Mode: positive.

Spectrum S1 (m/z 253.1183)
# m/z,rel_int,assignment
81.0706,0.062,C6H9+ (C6H8N2O4 lost)
91.0548,0.062,C7H7+ (C5H10N2O4 lost)
93.0702,0.082,C7H9+ (C5H8N2O4 lost)
97.8643,0.063,
98.0608,0.063,C5H8NO+ (C7H9NO3 lost)
103.0555,0.061,C8H7+ (C4H10N2O4 lost)
110.0603,0.070,C6H8NO+ (C6H9NO3 lost)
137.0596,0.065,C8H9O2+ (C4H8N2O2 lost)
141.0552,0.058,C7H9O3+ (C5H8N2O lost)
147.0809,0.098,C10H11O+ (C2H6N2O3 lost)
161.0593,0.107,C10H9O2+ (C2H8N2O2 lost)
163.0748,0.060,C10H11O2+ (C2H6N2O2 lost)
190.0877,0.087,C11H12NO2+ (CH5NO2 lost)
193.0979,0.099,C10H13N2O2+ (C2H4O2 lost)
197.1179,0.107,C11H17O3+ (CN2O lost)
203.0808,0.109,
207.1147,0.147,
211.9012,0.086,
221.0921,0.267,C11H13N2O3+ (CH4O lost)
225.1239,0.104,C11H17N2O3+ (CO lost)
235.0727,0.111,
235.1085,0.283,C12H15N2O3+ (H2O lost)
235.1460,0.068,
236.0919,0.156,C12H14NO4+ (NH3 lost)
253.1190,1.000,C12H17N2O4+ (precursor)
ID: Composition C12H17N2O4+; not identified further. Eluted at 1.7 min.
Ranked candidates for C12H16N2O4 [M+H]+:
  3-ethyl-2,5-pyrazinedipropanoic acid, CCc1nc(CCC(=O)O)cnc1CCC(=O)O: 0.09
  NC(CC(=O)NCCc1ccc(O)cc1)C(=O)O: 0.05
  something else: 0.86

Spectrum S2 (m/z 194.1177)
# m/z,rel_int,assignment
58.0657,0.072,C3H8N+ (C8H8O2 lost)
72.9376,0.044,
105.0705,0.020,C8H9+ (C3H7NO2 lost)
113.9636,0.090,
119.9169,0.020,
120.0443,0.023,C7H6NO+ (C4H10O lost)
120.0810,0.023,C8H10N+ (C3H6O2 lost)
121.0887,0.050,C8H11N+•
131.9745,0.047,
134.0603,0.026,C8H8NO+ (C3H8O lost)
134.0963,0.031,C9H12N+ (C2H4O2 lost)
135.0441,0.196,C8H7O2+ (C3H9N lost)
138.0902,0.022,
148.0755,0.040,C9H10NO+ (C2H6O lost)
148.1118,0.046,C10H14N+ (CH2O2 lost)
149.0595,0.038,C9H9O2+ (C2H7N lost)
151.0817,0.020,
162.0909,0.064,C10H12NO+ (CH4O lost)
166.0862,0.053,C9H12NO2+ (C2H4 lost)
175.9880,0.021,
176.0707,0.129,
176.1069,0.210,C11H14NO+ (H2O lost)
190.0527,0.020,
194.1175,1.000,C11H16NO2+ (precursor)
ID: Composition C11H16NO2+; not identified further. Eluted at 1.5 min.

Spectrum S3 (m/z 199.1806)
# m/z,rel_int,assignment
55.0550,0.037,
72.0449,0.058,C3H6NO+ (C8H17N lost)
74.0971,1.000,C4H12N+ (C7H11NO lost)
83.0858,0.057,C6H11+ (C5H12N2O lost)
100.0762,0.272,C5H10NO+ (C6H13N lost)
107.0856,0.057,C8H11+ (C3H12N2O lost)
109.0654,0.028,
121.0649,0.021,
128.9512,0.027,
135.0799,0.054,
139.0762,0.022,
143.0856,0.032,
153.9789,0.021,
163.0752,0.068,
171.0802,0.034,
199.1804,0.265,C11H23N2O+ (precursor)
ID: Ion C11H23N2O+, likely [M+H]+ of C11H22N2O; structure open. Likely class: Organic carbonic acids and derivatives. Eluted at 1.9 min.
Ranked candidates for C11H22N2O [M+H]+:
  3-cyclohexyl-1,1-diethylurea, CCN(CC)C(=O)NC1CCCCC1: 0.20
  something else: 0.80

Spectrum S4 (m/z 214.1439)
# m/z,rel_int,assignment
53.0392,0.055,C4H5+ (C7H15NO3 lost)
57.0703,0.043,C4H9+ (C7H11NO3 lost)
82.0655,0.098,C5H8N+ (C6H12O3 lost)
83.0497,0.043,C5H7O+ (C6H13NO2 lost)
88.0395,0.071,C3H6NO2+ (C8H14O lost)
91.0539,0.047,C7H7+ (C4H13NO3 lost)
93.0701,0.044,C7H9+ (C4H11NO3 lost)
95.0497,0.056,C6H7O+ (C5H13NO2 lost)
95.0857,0.060,C7H11+ (C4H9NO3 lost)
105.0444,0.047,
111.1041,0.090,
115.9641,0.059,
119.0860,0.257,C9H11+ (C2H9NO3 lost)
131.9305,0.041,
133.1013,0.138,C10H13+ (CH7NO3 lost)
136.1122,0.373,C9H14N+ (C2H6O3 lost)
137.0961,0.038,C9H13O+ (C2H7NO2 lost)
140.0705,0.046,C7H10NO2+ (C4H10O lost)
141.0004,0.204,
142.0862,0.105,C7H12NO2+ (C4H8O lost)
149.9401,0.096,
154.0857,0.055,C8H12NO2+ (C3H8O lost)
154.1221,0.149,
158.0269,0.108,
168.0650,0.043,
178.1229,0.063,C11H16NO+ (2 H2O lost)
196.1331,0.217,C11H18NO2+ (H2O lost)
214.1436,1.000,C11H20NO3+ (precursor)
ID: Composition C11H20NO3+; not identified further. Eluted at 1.4 min.

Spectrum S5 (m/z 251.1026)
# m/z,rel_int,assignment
98.9847,0.032,
124.0391,0.024,C6H6NO2+ (C6H9NO2 lost)
138.0546,0.025,C7H8NO2+ (C5H7NO2 lost)
151.0862,0.029,C8H11N2O+ (C4H4O3 lost)
161.0618,0.024,
161.1083,0.105,C10H13N2+ (C2H2O4 lost)
162.0909,0.027,C10H12NO+ (C2H3NO3 lost)
189.1019,0.107,C11H13N2O+ (CH2O3 lost)
191.0814,0.042,C10H11N2O2+ (C2H4O2 lost)
201.1020,0.029,
205.0968,0.087,C11H13N2O2+ (CH2O2 lost)
207.1124,0.104,C11H15N2O2+ (CO2 lost)
219.0773,0.028,C11H11N2O3+ (CH4O lost)
219.1119,0.102,
224.2665,0.052,
233.0928,0.226,C12H13N2O3+ (H2O lost)
233.1309,0.108,
251.1021,1.000,C12H15N2O4+ (precursor)
ID: Composition C12H15N2O4+; not identified further. Eluted at 1.3 min.

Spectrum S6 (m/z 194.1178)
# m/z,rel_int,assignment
58.0657,0.072,C3H8N+ (C8H8O2 lost)
67.0549,0.022,C5H7+ (C6H9NO2 lost)
72.9376,0.053,
106.0652,0.029,C7H8N+ (C4H8O2 lost)
113.9636,0.086,
120.0807,0.032,C8H10N+ (C3H6O2 lost)
131.9740,0.066,
134.0963,0.097,C9H12N+ (C2H4O2 lost)
135.0442,0.235,C8H7O2+ (C3H9N lost)
148.0757,0.041,C9H10NO+ (C2H6O lost)
148.1123,0.044,C10H14N+ (CH2O2 lost)
149.0597,0.031,C9H9O2+ (C2H7N lost)
152.0704,0.026,C8H10NO2+ (C3H6 lost)
162.0914,0.292,C10H12NO+ (CH4O lost)
166.0864,0.043,C9H12NO2+ (C2H4 lost)
176.1076,0.099,C11H14NO+ (H2O lost)
176.1427,0.031,
194.1174,1.000,C11H16NO2+ (precursor)
ID: Composition C11H16NO2+; not identified further. May be an in-source fragment. Eluted at 1.6 min.

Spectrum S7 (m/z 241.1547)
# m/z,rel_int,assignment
69.0706,0.076,C5H9+ (C7H12N2O3 lost)
71.0862,0.072,C5H11+ (C7H10N2O3 lost)
72.0814,0.077,C4H10N+ (C8H11NO3 lost)
83.0498,0.027,
96.0814,0.252,C6H10N+ (C6H11NO3 lost)
97.0653,0.047,C6H9O+ (C6H12N2O2 lost)
100.0762,0.039,
110.0604,0.024,
111.0445,0.045,C6H7O2+ (C6H14N2O lost)
113.1078,0.034,
114.0917,1.000,C6H12NO+ (C6H9NO2 lost)
124.0766,0.027,
128.0709,0.042,C6H10NO2+ (C6H11NO lost)
150.0913,0.021,
157.0979,0.030,
178.1234,0.050,C11H16NO+ (CH5NO2 lost)
206.1176,0.065,C12H16NO2+ (H2O + NH3 lost)
213.1605,0.031,
223.1090,0.025,
224.1280,0.065,C12H18NO3+ (NH3 lost)
241.1564,0.166,C12H21N2O3+ (precursor)
ID: Composition C12H21N2O3+; not identified further. Eluted at 1.6 min.

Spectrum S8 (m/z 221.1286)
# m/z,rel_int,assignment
69.0703,0.018,C5H9+ (C7H8N2O2 lost)
73.0472,0.055,
91.0584,0.073,
105.0701,0.039,C8H9+ (C4H8N2O2 lost)
119.0855,0.023,C9H11+ (C3H6N2O2 lost)
123.0805,0.016,C8H11O+ (C4H6N2O lost)
133.0646,0.027,C9H9O+ (C3H8N2O lost)
147.0801,0.033,C10H11O+ (C2H6N2O lost)
175.0747,0.038,
175.1240,0.034,C11H15N2+ (CH2O2 lost)
176.0707,0.029,C10H10NO2+ (C2H7N lost)
176.1057,0.020,
177.1388,0.017,C11H17N2+ (CO2 lost)
189.1024,0.031,C11H13N2O+ (CH4O lost)
193.1339,0.130,C11H17N2O+ (CO lost)
193.1510,0.022,
197.9913,0.031,
203.0811,0.016,
203.1180,0.171,C12H15N2O+ (H2O lost)
221.1286,1.000,C12H17N2O2+ (precursor)
ID: Composition C12H17N2O2+; not identified further. Eluted at 1.7 min.

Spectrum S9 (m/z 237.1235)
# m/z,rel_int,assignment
55.9351,0.033,
91.0549,0.019,C7H7+ (C5H10N2O3 lost)
95.0496,0.023,C6H7O+ (C6H10N2O2 lost)
110.0607,0.023,C6H8NO+ (C6H9NO2 lost)
113.9637,0.031,
115.9646,0.123,
121.0654,0.024,C8H9O+ (C4H8N2O2 lost)
122.0611,0.019,C7H8NO+ (C5H9NO2 lost)
124.0762,0.024,C7H10NO+ (C5H7NO2 lost)
131.9749,0.026,
133.9742,0.049,
145.0645,0.021,C10H9O+ (C2H8N2O2 lost)
148.0762,0.026,C9H10NO+ (C3H7NO2 lost)
149.0597,0.023,C9H9O2+ (C3H8N2O lost)
163.0745,0.023,
164.1060,0.024,
177.1021,0.058,C10H13N2O+ (C2H4O2 lost)
191.1184,0.136,C11H15N2O+ (CH2O2 lost)
192.1012,0.035,
205.0962,0.053,
205.1328,0.022,
209.0921,0.030,C10H13N2O3+ (C2H4 lost)
209.1290,0.026,C11H17N2O2+ (CO lost)
213.9229,0.037,
219.1133,0.092,C12H15N2O2+ (H2O lost)
219.1494,0.023,
220.0959,0.024,
237.1229,1.000,C12H17N2O3+ (precursor)
ID: Composition C12H17N2O3+; not identified further. Eluted at 1.7 min.

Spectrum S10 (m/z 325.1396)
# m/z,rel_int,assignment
74.0970,0.206,C4H12N+
124.0764,0.115,C7H10NO+
159.0796,0.087,
162.0908,0.088,
166.0860,0.103,C9H12NO2+ (C6H9NO4 lost)
173.0966,0.088,C12H13O+ (C3H8N2O5 lost)
187.0751,0.085,C12H11O2+ (C3H10N2O4 lost)
199.0759,0.099,C13H11O2+ (C2H10N2O4 lost)
217.0857,0.099,C13H13O3+ (C2H8N2O3 lost)
218.0829,0.091,
218.9657,0.107,
218.9917,0.226,
244.0958,0.112,
261.0806,0.114,
261.1229,0.115,
262.1078,0.163,C14H16NO4+ (CH5NO2 lost)
263.1388,0.111,C14H19N2O3+ (CH2O3 lost)
265.1171,0.113,
279.0995,0.115,
279.1347,0.176,C14H19N2O4+ (CH2O2 lost)
280.1182,0.183,C14H18NO5+ (CH3NO lost)
289.1163,0.130,
290.1011,0.101,
307.0895,0.217,
307.1290,0.490,C15H19N2O5+ (H2O lost)
307.1662,0.110,
308.1129,0.110,C15H18NO6+ (NH3 lost)
325.1390,1.000,C15H21N2O6+ (precursor)
ID: Composition C15H21N2O6+; not identified further. Eluted at 1.6 min.

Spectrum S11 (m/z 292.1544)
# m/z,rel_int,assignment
74.0969,0.121,C4H12N+
115.0391,0.021,C5H7O3+ (C11H15NO lost)
142.0875,0.025,C7H12NO2+ (C9H10O2 lost)
153.8702,0.023,
232.1333,0.022,C14H18NO2+ (C2H4O2 lost)
274.1443,0.095,C16H20NO3+ (H2O lost)
274.1786,0.028,
292.1547,1.000,C16H22NO4+ (precursor)
ID: Composition C16H22NO4+; not identified further. Eluted at 1.3 min.

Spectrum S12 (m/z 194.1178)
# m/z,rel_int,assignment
53.0353,0.013,
54.9633,0.013,
58.0657,0.037,C3H8N+ (C8H8O2 lost)
72.9375,0.027,
113.9639,0.094,
121.0887,0.043,C8H11N+•
131.9743,0.056,
134.0608,0.018,C8H8NO+ (C3H8O lost)
134.0966,0.018,C9H12N+ (C2H4O2 lost)
135.0442,0.184,C8H7O2+ (C3H9N lost)
148.0751,0.041,C9H10NO+ (C2H6O lost)
148.1119,0.062,C10H14N+ (CH2O2 lost)
152.0568,0.039,
162.0541,0.037,
162.0917,0.037,C10H12NO+ (CH4O lost)
166.0864,0.031,C9H12NO2+ (C2H4 lost)
176.0714,0.022,
176.1068,0.180,C11H14NO+ (H2O lost)
194.1174,1.000,C11H16NO2+ (precursor)
ID: Ion C11H16NO2+, likely [M+H]+ of C11H15NO2; structure open. Eluted at 1.4 min.

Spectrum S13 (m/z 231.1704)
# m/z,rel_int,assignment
55.0550,0.063,C4H7+ (C7H16N2O3 lost)
57.0704,0.031,
69.0704,0.227,C5H9+ (C6H14N2O3 lost)
70.0660,0.034,
82.0656,0.045,C5H8N+ (C6H15NO3 lost)
84.0810,0.035,
86.0969,0.996,C5H12N+ (C6H11NO3 lost)
87.0810,0.149,C5H11O+ (C6H12N2O2 lost)
92.8607,0.029,
100.0759,0.246,C5H10NO+ (C6H13NO2 lost)
104.1073,0.087,C5H14NO+ (C6H9NO2 lost)
111.0446,0.197,C6H7O2+ (C5H16N2O lost)
112.0760,0.086,C6H10NO+ (C5H13NO2 lost)
114.0917,0.541,C6H12NO+ (C5H11NO2 lost)
128.0709,0.353,C6H10NO2+ (C5H13NO lost)
131.1180,0.087,C6H15N2O+ (C5H8O2 lost)
140.0709,0.076,
143.0848,0.031,
168.1381,0.326,C10H18NO+ (CH5NO2 lost)
186.1488,0.517,C10H20NO2+ (CH3NO lost)
189.0556,0.031,
196.1333,0.604,C11H18NO2+ (H2O + NH3 lost)
203.0700,0.034,
207.9825,0.054,
213.1599,0.097,C11H21N2O2+ (H2O lost)
214.1201,0.044,
214.1437,1.000,C11H20NO3+ (NH3 lost)
231.1729,0.052,C11H23N2O3+ (precursor)
ID: Composition C11H23N2O3+; not identified further. Likely class: Fatty Acyls. Eluted at 1.8 min.

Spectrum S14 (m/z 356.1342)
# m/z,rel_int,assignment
57.0708,0.097,C4H9+
70.0275,0.039,
73.0471,0.041,
74.0971,1.000,C4H12N+
136.0758,0.048,C8H10NO+
138.0556,0.044,C7H8NO2+
147.0803,0.047,C10H11O+
154.0496,0.059,C7H8NO3+
168.0673,0.041,
182.0805,0.237,
184.0316,0.047,
189.0912,0.053,C12H13O2+ (C4H9NO6 lost)
190.0874,0.051,C11H12NO2+ (C5H10O6 lost)
193.7939,0.049,
250.1076,0.056,C13H16NO4+ (C3H6O4 lost)
274.1088,0.060,C15H16NO4+ (CH6O4 lost)
278.1040,0.077,C14H16NO5+ (C2H6O3 lost)
310.1282,0.066,
338.1255,0.090,
354.3582,0.043,
ID: Ion C16H22NO8+, likely [M+H]+ of C16H21NO8; structure open. Eluted at 2.5 min.
Ranked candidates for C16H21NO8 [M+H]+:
  O=C(O)C(Cc1ccc(O)cc1)NC(=O)C1(O)CC(O)C(O)C(O)C1 (in silico): 0.16
  something else: 0.84

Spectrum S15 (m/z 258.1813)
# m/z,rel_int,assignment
57.0118,0.022,
58.0658,0.922,C3H8N+
69.0704,0.029,
74.0968,0.037,
81.0702,0.023,
83.0861,0.046,C6H11+ (C6H13N3O3 lost)
86.0606,0.175,C4H8NO+ (C8H16N2O2 lost)
106.1340,0.021,
111.0803,0.021,
128.1072,0.616,C7H14NO+ (C5H10N2O2 lost)
138.0912,0.044,C8H12NO+ (C4H12N2O2 lost)
152.0706,0.053,
156.1021,1.000,C8H14NO2+ (C4H10N2O lost)
168.1385,0.060,C10H18NO+ (C2H6N2O2 lost)
196.1333,0.194,C11H18NO2+ (CH6N2O lost)
202.1243,0.022,
213.1595,0.085,C11H21N2O2+ (CH3NO lost)
224.1281,0.197,
241.1551,0.238,C12H21N2O3+ (NH3 lost)
252.8672,0.028,
ID: Composition C12H24N3O3+; not identified further. Likely class: Carboxylic acids and derivatives. Eluted at 1.8 min.

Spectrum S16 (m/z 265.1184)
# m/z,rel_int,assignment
65.0592,0.017,
66.0396,0.017,
91.0548,0.024,C7H7+ (C6H10N2O4 lost)
96.0444,0.027,C5H6NO+ (C8H11NO3 lost)
121.0653,0.020,C8H9O+ (C5H8N2O3 lost)
133.0652,0.025,C9H9O+ (C4H8N2O3 lost)
145.1017,0.025,C11H13+ (C2H4N2O4 lost)
159.0794,0.027,
173.1077,0.061,C11H13N2+ (C2H4O4 lost)
180.8875,0.021,
202.0865,0.022,C12H12NO2+ (CH5NO2 lost)
204.1017,0.030,C12H14NO2+ (CH3NO2 lost)
205.0972,0.068,C11H13N2O2+ (C2H4O2 lost)
219.1130,0.095,C12H15N2O2+ (CH2O2 lost)
220.0974,0.031,C12H14NO3+ (CH3NO lost)
221.1285,0.047,C12H17N2O2+ (CO2 lost)
233.0931,0.035,C12H13N2O3+ (CH4O lost)
247.0748,0.040,
247.1077,0.345,C13H15N2O3+ (H2O lost)
247.1393,0.038,
265.1190,1.000,C13H17N2O4+ (precursor)
ID: Composition C13H17N2O4+; not identified further. Eluted at 1.5 min.

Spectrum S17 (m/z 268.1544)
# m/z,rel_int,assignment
74.0969,0.034,C4H12N+ (C10H10O4 lost)
84.0815,0.027,C5H10N+ (C9H12O4 lost)
107.0855,0.019,C8H11+ (C6H11NO4 lost)
150.0901,0.021,
154.0860,0.018,C8H12NO2+ (C6H10O2 lost)
166.0858,0.028,C9H12NO2+ (C5H10O2 lost)
180.1016,0.019,C10H14NO2+ (C4H8O2 lost)
180.9484,0.022,
182.0813,0.021,C9H12NO3+ (C5H10O lost)
194.0819,0.024,C10H12NO3+ (C4H10O lost)
204.1026,0.032,C12H14NO2+ (C2H8O2 lost)
206.1548,0.019,C13H20NO+ (CH2O3 lost)
208.0611,0.026,
208.0969,0.022,C11H14NO3+ (C3H8O lost)
208.1333,0.062,C12H18NO2+ (C2H4O2 lost)
220.8843,0.045,
222.0758,0.030,
222.1117,0.027,
222.1500,0.048,C13H20NO2+ (CH2O2 lost)
224.1649,0.073,C13H22NO2+ (CO2 lost)
250.0721,0.033,
250.1082,0.072,
250.1448,0.030,C14H20NO3+ (H2O lost)
268.1547,1.000,C14H22NO4+ (precursor)
ID: Composition C14H22NO4+; not identified further. Eluted at 1.9 min.

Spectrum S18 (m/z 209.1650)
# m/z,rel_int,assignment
55.0550,0.045,C4H7+ (C8H14N2O lost)
69.0705,0.227,C5H9+ (C7H12N2O lost)
79.0550,0.062,C6H7+ (C6H14N2O lost)
93.0703,0.076,C7H9+ (C5H12N2O lost)
95.0494,0.034,
96.0813,1.000,C6H10N+ (C6H11NO lost)
106.1185,0.035,
110.0604,0.089,C6H8NO+ (C6H13N lost)
113.1078,0.307,C6H13N2+ (C6H8O lost)
121.0650,0.098,C8H9O+ (C4H12N2 lost)
135.0443,0.040,
149.0598,0.076,
163.0754,0.078,
164.0713,0.042,
186.9068,0.049,
191.0456,0.077,
191.1175,0.046,
209.1650,0.601,C12H21N2O+ (precursor)
ID: Composition C12H21N2O+; not identified further. May be an in-source fragment. Eluted at 1.9 min.

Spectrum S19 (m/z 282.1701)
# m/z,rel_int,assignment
57.0705,0.050,C4H9+
74.0971,0.694,C4H12N+
101.9676,0.033,
110.0597,0.060,C6H8NO+ (C9H16O3 lost)
124.0754,0.047,C7H10NO+ (C8H14O3 lost)
159.9889,0.034,
162.0908,0.033,
190.0877,0.040,
199.8493,0.029,
204.0651,0.068,
208.1323,0.062,
218.0816,0.046,
220.0967,0.033,C12H14NO3+ (C3H10O lost)
222.1118,0.041,
222.1480,0.040,
236.0912,0.043,
236.1642,0.034,C14H22NO2+ (CH2O2 lost)
250.1105,0.030,
264.0880,0.066,
264.1235,0.105,
264.1602,0.052,C15H22NO3+ (H2O lost)
282.1695,1.000,C15H24NO4+ (precursor)
ID: Composition C15H24NO4+; not identified further. Eluted at 1.8 min.

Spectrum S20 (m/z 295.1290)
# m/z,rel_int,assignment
91.0542,0.061,C7H7+
131.0854,0.075,C10H11+ (C4H8N2O5 lost)
133.0654,0.054,C9H9O+ (C5H10N2O4 lost)
135.0807,0.060,C9H11O+ (C5H8N2O4 lost)
150.0914,0.056,C9H12NO+ (C5H7NO4 lost)
159.0804,0.051,C11H11O+ (C3H8N2O4 lost)
163.0744,0.062,
188.1061,0.050,
189.0537,0.061,
189.0901,0.088,
190.0871,0.068,C11H12NO2+ (C3H7NO3 lost)
198.0760,0.048,C9H12NO4+ (C5H7NO lost)
203.0701,0.071,C12H11O3+ (C2H8N2O2 lost)
208.0959,0.055,
231.0672,0.057,
231.1129,0.062,C13H15N2O2+ (CH2O2 + H2O lost)
232.0967,0.070,C13H14NO3+ (CH5NO2 lost)
235.1077,0.110,C12H15N2O3+ (C2H4O2 lost)
249.1221,0.142,
251.1386,0.086,
253.8797,0.058,
263.1038,0.121,C13H15N2O4+ (CH4O lost)
263.1398,0.066,
277.0841,0.068,
277.1184,0.311,C14H17N2O4+ (H2O lost)
277.1551,0.104,
278.1003,0.083,
295.1291,1.000,C14H19N2O5+ (precursor)
ID: Composition C14H19N2O5+; not identified further. Eluted at 1.8 min.

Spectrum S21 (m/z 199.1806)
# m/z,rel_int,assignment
55.0548,0.037,
69.0701,0.025,
72.0448,0.093,C3H6NO+ (C8H17N lost)
74.0970,1.000,C4H12N+ (C7H11NO lost)
83.0860,0.055,C6H11+ (C5H12N2O lost)
93.0700,0.034,
100.0760,0.355,C5H10NO+ (C6H13N lost)
107.0856,0.023,
111.0444,0.025,
117.1021,0.021,
136.0762,0.023,
154.0853,0.028,
171.0799,0.025,
171.1975,0.020,
175.9629,0.027,
194.0424,0.035,
199.1802,0.238,C11H23N2O+ (precursor)
ID: Ion C11H23N2O+, likely [M+H]+ of C11H22N2O; structure open. Likely class: Organic carbonic acids and derivatives. Eluted at 1.2 min.
Ranked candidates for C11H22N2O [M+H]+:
  3-cyclohexyl-1,1-diethylurea, CCN(CC)C(=O)NC1CCCCC1: 0.20
  something else: 0.80

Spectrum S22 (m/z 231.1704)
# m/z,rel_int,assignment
51.9047,0.044,
55.0548,0.046,C4H7+ (C7H16N2O3 lost)
69.0704,0.159,C5H9+ (C6H14N2O3 lost)
86.0969,0.137,C5H12N+ (C6H11NO3 lost)
88.0143,0.047,
96.0812,0.053,C6H10N+ (C5H13NO3 lost)
100.0761,0.274,C5H10NO+ (C6H13NO2 lost)
104.1075,0.082,C5H14NO+ (C6H9NO2 lost)
111.0443,0.215,C6H7O2+ (C5H16N2O lost)
112.0760,0.079,C6H10NO+ (C5H13NO2 lost)
114.0916,1.000,C6H12NO+ (C5H11NO2 lost)
128.0708,0.567,C6H10NO2+ (C5H13NO lost)
129.0706,0.063,
131.0856,0.063,C10H11+ (CH12N2O3 lost)
140.0708,0.120,
157.0655,0.069,
157.0999,0.090,
168.1385,0.255,C10H18NO+ (CH5NO2 lost)
171.1141,0.053,C8H15N2O2+ (C3H8O lost)
185.0595,0.053,
185.0965,0.082,
186.1487,0.083,C10H20NO2+ (CH3NO lost)
196.1331,0.803,C11H18NO2+ (H2O + NH3 lost)
207.9827,0.064,
213.1602,0.113,C11H21N2O2+ (H2O lost)
214.1434,0.305,C11H20NO3+ (NH3 lost)
220.7623,0.135,
ID: Composition C11H23N2O3+; not identified further. Eluted at 2.0 min.
Ranked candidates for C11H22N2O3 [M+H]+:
  6-(5-hydroxypentanoylamino)hexanamide, NC(=O)CCCCCNC(=O)CCCCO: 0.17
  something else: 0.83

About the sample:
Source given for the study: environmental samples
MS platform: Q Exactive
Sample: setting: shipboard incubation experiment; method: LC-MS/MS positive mode, Q Exactive; material: seawater dissolved organic matter (PPL extract)
Data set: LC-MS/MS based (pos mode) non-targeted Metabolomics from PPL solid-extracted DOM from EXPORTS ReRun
Keywords: dom, EXPORTS, Marine Metabolomics
